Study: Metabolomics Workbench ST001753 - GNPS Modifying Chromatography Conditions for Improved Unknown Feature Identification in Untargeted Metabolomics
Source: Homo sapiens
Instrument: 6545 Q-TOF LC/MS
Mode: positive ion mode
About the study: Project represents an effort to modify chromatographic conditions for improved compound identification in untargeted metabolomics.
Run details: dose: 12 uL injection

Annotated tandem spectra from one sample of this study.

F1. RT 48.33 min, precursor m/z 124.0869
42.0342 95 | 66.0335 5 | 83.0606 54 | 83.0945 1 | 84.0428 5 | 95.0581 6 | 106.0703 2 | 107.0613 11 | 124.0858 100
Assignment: The ion is C6H10N3+. Possibly formed in the source. (p = 0.98).
Peaks: 124.0858 = precursor | 107.0613 = C6H7N2+ | 83.0606 = C4H7N2+ | 66.0335 = C4H4N+ | 42.0342 = C2H4N+

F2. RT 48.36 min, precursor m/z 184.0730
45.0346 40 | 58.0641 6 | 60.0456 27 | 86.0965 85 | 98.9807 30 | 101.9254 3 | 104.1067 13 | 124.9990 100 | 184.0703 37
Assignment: The ion is C5H15NO4P+. (p = 1.00).
Peaks: 124.9990 = C2H6O4P+ | 104.1067 = C5H14NO+ | 86.0965 = C5H12N+ | 58.0641 = C3H8N+

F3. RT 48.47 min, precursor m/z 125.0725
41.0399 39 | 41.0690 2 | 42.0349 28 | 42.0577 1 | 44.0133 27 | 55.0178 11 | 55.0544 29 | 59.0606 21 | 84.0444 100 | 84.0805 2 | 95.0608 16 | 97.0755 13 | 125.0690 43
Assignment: The ion is C6H9N2O+. (p = 0.91).
Peaks: 97.0755 = C5H9N2+ | 95.0608 = C5H7N2+ | 84.0444 = C4H6NO+ | 59.0606 = C2H7N2+ | 55.0544 = C4H7+ | 55.0178 = C3H3O+ | 44.0133 = CH2NO+

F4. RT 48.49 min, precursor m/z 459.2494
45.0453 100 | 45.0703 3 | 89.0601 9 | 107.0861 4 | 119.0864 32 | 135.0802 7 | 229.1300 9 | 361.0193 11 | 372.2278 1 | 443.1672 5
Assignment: No confident match or formula.

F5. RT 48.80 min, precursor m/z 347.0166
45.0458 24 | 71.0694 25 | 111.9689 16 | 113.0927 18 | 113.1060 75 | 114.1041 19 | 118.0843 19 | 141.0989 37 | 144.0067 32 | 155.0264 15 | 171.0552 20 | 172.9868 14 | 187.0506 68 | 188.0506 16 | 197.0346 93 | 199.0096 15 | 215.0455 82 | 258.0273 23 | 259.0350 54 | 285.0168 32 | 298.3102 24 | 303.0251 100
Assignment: Unknown.

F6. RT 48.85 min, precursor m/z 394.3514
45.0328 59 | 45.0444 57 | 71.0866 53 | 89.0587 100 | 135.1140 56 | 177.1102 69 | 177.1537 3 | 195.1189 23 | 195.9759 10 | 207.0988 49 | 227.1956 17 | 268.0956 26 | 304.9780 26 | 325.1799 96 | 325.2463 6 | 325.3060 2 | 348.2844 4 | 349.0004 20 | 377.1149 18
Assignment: No confident match or formula.

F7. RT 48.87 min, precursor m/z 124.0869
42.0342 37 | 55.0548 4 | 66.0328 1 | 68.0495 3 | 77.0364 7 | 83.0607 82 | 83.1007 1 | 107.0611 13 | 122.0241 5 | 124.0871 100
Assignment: The ion is C6H10N3+. (p = 1.00).
Peaks: 124.0871 = precursor | 107.0611 = C6H7N2+ | 83.0607 = C4H7N2+ | 55.0548 = C4H7+ | 42.0342 = C2H4N+

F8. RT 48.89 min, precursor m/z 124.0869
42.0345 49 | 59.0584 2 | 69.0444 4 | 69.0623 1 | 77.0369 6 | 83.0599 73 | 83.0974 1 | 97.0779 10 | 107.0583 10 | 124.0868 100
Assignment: The ion is C6H10N3+. (p = 1.00).
Peaks: 124.0868 = precursor | 83.0599 = C4H7N2+ | 69.0444 = C3H5N2+ | 42.0345 = C2H4N+

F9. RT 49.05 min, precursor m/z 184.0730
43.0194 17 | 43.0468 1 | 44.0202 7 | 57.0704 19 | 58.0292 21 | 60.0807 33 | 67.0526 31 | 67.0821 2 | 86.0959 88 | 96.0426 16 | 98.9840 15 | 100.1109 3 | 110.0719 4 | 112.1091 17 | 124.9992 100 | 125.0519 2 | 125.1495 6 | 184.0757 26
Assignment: The ion is C5H15NO4P+. (p = 0.98).
Peaks: 124.9992 = C2H6O4P+ | 98.9840 = H4O4P+ | 86.0959 = C5H12N+ | 60.0807 = C3H10N+ | 58.0292 = C2H4NO+ | 57.0704 = C4H9+

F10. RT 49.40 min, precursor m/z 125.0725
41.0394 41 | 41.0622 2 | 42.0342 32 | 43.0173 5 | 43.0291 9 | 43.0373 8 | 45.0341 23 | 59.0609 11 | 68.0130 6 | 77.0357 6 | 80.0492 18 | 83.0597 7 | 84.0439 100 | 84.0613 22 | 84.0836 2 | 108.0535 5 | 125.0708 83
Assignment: The ion is C6H9N2O+. (p = 0.91).
Peaks: 125.0708 = precursor | 84.0439 = C4H6NO+ | 83.0597 = C4H7N2+ | 80.0492 = C5H6N+ | 68.0130 = C3H2NO+ | 59.0609 = C2H7N2+ | 45.0341 = C2H5O+ | 43.0173 = C2H3O+ | 42.0342 = C2H4N+ | 41.0394 = C3H5+

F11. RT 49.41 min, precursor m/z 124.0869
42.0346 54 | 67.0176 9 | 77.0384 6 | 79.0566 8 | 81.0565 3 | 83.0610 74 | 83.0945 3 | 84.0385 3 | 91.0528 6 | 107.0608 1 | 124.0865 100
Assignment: The ion is C6H10N3+. (p = 1.00).
Peaks: 124.0865 = precursor | 83.0610 = C4H7N2+ | 42.0346 = C2H4N+

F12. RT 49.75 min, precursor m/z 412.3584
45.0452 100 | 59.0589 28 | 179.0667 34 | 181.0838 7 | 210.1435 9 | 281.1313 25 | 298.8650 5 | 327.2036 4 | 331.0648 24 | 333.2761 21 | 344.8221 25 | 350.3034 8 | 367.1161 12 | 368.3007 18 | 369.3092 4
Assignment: No confident match or formula.

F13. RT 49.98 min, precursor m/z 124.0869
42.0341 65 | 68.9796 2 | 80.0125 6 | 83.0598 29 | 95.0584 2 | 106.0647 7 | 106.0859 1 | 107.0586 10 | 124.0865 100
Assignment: The ion is C6H10N3+. (p = 1.00).
Peaks: 124.0865 = precursor | 83.0598 = C4H7N2+ | 42.0341 = C2H4N+

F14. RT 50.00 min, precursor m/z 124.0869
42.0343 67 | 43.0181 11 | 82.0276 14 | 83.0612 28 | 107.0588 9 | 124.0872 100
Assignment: The ion is C6H10N3+. Likely class: Organonitrogen compounds. (p = 1.00).
Peaks: 124.0872 = precursor | 83.0612 = C4H7N2+ | 42.0343 = C2H4N+

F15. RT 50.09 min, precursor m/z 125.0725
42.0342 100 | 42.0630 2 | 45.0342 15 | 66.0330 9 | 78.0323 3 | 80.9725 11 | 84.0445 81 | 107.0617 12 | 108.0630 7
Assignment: The ion is C6H9N2O+. (p = 0.91).
Peaks: 84.0445 = C4H6NO+ | 66.0330 = C4H4N+ | 45.0342 = C2H5O+ | 42.0342 = C2H4N+

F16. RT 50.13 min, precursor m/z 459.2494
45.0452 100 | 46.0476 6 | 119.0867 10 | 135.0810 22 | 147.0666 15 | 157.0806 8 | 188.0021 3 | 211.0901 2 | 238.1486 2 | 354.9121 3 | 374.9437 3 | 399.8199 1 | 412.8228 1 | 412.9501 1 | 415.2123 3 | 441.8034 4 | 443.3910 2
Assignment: Unknown.

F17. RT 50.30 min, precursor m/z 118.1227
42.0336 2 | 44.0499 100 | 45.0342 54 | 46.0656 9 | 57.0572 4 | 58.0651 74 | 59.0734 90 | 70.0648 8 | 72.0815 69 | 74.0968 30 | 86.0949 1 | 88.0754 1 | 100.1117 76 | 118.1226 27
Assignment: [M+H]+ of N,N-Diethylethanolamine (C6H15NO); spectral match. CCN(CC)CCO.
Peaks: 118.1226 = precursor | 100.1117 = C6H14N+ | 74.0968 = C4H12N+ | 72.0815 = C4H10N+ | 70.0648 = C4H8N+ | 58.0651 = C3H8N+ | 46.0656 = C2H8N+ | 45.0342 = C2H5O+ | 44.0499 = C2H6N+

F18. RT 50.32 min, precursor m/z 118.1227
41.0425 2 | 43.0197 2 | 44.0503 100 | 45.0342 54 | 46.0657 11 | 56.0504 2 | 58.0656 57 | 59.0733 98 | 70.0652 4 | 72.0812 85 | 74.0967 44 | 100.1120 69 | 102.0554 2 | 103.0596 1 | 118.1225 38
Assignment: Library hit: N,N-Diethylethanolamine; C6H15NO; [M+H]+; CCN(CC)CCO. (Organic nitrogen compounds / Organonitrogen compounds).
Peaks: 118.1225 = precursor | 100.1120 = C6H14N+ | 74.0967 = C4H12N+ | 72.0812 = C4H10N+ | 70.0652 = C4H8N+ | 58.0656 = C3H8N+ | 56.0504 = C3H6N+ | 46.0657 = C2H8N+ | 45.0342 = C2H5O+ | 44.0503 = C2H6N+

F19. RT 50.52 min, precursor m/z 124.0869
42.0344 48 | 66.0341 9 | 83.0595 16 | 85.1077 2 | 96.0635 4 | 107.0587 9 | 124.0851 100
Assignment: Unassigned.

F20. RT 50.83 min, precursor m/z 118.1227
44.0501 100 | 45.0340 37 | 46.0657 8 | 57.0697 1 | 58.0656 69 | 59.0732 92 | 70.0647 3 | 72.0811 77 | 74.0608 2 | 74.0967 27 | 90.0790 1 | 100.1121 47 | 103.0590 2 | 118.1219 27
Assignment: [M+H]+, C6H15NO, CCN(CC)CCO, N,N-Diethylethanolamine [level 2].
Peaks: 118.1219 = precursor | 100.1121 = C6H14N+ | 74.0967 = C4H12N+ | 72.0811 = C4H10N+ | 70.0647 = C4H8N+ | 58.0656 = C3H8N+ | 46.0657 = C2H8N+ | 45.0340 = C2H5O+ | 44.0501 = C2H6N+

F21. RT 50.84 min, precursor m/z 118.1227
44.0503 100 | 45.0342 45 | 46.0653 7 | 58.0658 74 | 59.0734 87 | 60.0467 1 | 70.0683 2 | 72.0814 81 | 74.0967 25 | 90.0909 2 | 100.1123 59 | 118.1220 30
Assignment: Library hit: N,N-Diethylethanolamine; C6H15NO; [M+H]+; CCN(CC)CCO.
Peaks: 118.1220 = precursor | 100.1123 = C6H14N+ | 74.0967 = C4H12N+ | 72.0814 = C4H10N+ | 58.0658 = C3H8N+ | 46.0653 = C2H8N+ | 45.0342 = C2H5O+ | 44.0503 = C2H6N+

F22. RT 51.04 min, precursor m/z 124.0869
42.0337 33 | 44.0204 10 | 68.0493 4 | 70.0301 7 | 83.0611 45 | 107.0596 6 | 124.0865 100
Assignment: The ion is C6H10N3+. (p = 0.98).
Peaks: 124.0865 = precursor | 107.0596 = C6H7N2+ | 83.0611 = C4H7N2+ | 68.0493 = C4H6N+ | 42.0337 = C2H4N+

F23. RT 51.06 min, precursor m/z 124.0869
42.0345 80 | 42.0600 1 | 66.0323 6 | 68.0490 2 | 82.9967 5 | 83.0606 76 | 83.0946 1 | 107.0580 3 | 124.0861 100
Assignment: The ion is C6H10N3+. (p = 0.98).
Peaks: 124.0861 = precursor | 83.0606 = C4H7N2+ | 42.0345 = C2H4N+

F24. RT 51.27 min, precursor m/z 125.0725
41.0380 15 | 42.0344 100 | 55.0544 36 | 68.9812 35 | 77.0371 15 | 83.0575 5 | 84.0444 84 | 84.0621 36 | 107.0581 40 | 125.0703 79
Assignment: The ion is C6H9N2O+. (p = 0.91).
Peaks: 125.0703 = precursor | 84.0444 = C4H6NO+ | 55.0544 = C4H7+ | 42.0344 = C2H4N+ | 41.0380 = C3H5+

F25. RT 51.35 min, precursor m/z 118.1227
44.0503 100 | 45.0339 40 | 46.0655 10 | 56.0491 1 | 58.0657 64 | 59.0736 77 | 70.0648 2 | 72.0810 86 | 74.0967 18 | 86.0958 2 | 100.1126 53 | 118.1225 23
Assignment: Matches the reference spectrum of N,N-Diethylethanolamine. Formula C6H15NO, ion [M+H]+, structure CCN(CC)CCO. A positional isomer or stereoisomer could give the same spectrum.
Peaks: 118.1225 = precursor | 100.1126 = C6H14N+ | 74.0967 = C4H12N+ | 72.0810 = C4H10N+ | 70.0648 = C4H8N+ | 58.0657 = C3H8N+ | 56.0491 = C3H6N+ | 46.0655 = C2H8N+ | 45.0339 = C2H5O+ | 44.0503 = C2H6N+
